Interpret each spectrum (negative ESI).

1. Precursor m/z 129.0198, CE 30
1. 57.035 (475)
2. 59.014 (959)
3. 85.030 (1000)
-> Likely formula C5H6O4 ([M-H]-, ion C5H5O4-). (p = 0.93). RT = 42 s.
Ranked candidates for C5H6O4 [M-H]-: Acetylpyruvic acid, CC(=O)CC(=O)C(=O)O, p=0.22; 2-formyl-2-methyl-3-oxopropanoic acid, CC(C=O)(C=O)C(=O)O, p=0.06; 3-methyl-4-oxooxetane-2-carboxylic acid, CC1C(=O)OC1C(=O)O (in silico), p=0.03; something else, p=0.69
Peaks: 57.035: C3H5O- (loss of C2O3); 59.014: C2H3O2- (loss of C3H2O2); 85.030: C4H5O2- (loss of CO2)

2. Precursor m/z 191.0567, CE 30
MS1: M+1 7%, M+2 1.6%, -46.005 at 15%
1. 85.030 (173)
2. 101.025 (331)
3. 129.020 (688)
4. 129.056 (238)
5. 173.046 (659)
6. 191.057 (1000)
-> Ion formula C7H11O6-; adduct and structure open. (p = 1.00). RT = 44 s.
Peaks: 85.030: C4H5O2-; 101.025: C4H5O3- (loss of C3H6O3); 129.020: C5H5O4- (loss of C2H6O2); 129.056: C6H9O3- (loss of CH2O3); 173.046: C7H9O5- (loss of H2O); 191.057: precursor

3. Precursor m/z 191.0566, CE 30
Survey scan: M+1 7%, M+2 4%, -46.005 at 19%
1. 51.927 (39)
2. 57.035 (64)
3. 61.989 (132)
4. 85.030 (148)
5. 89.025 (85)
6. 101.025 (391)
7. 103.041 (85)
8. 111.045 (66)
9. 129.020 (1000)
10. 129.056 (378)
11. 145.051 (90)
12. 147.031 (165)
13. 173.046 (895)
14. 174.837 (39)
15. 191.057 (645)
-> Ion formula C7H11O6-; adduct and structure open. (p = 1.00). RT = 48 s.
Peaks: 57.035: C3H5O-; 85.030: C4H5O2-; 89.025: C3H5O3-; 101.025: C4H5O3- (loss of C3H6O3); 103.041: C4H7O3- (loss of C3H4O3); 111.045: C6H7O2- (loss of CH4O4); 129.020: C5H5O4- (loss of C2H6O2); 129.056: C6H9O3- (loss of CH2O3); 145.051: C6H9O4- (loss of CH2O2); 147.031: C5H7O5- (loss of C2H4O); 173.046: C7H9O5- (loss of H2O); 191.057: precursor

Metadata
Organism or sample type: Acinetobacter johnsonii
MS platform: Thermo Orbitrap Exploris 120
This injection: group: psychrophile; treatment: psychrophilic isolate inoculated, 6.5 C for 10 days; method: negative ion mode; strain: isolate F22; material: sterilized milk culture; chromatography: Reversed phase; ACQUITY UPLC HSS T3 (150 x 2.1mm,1.8um)
Data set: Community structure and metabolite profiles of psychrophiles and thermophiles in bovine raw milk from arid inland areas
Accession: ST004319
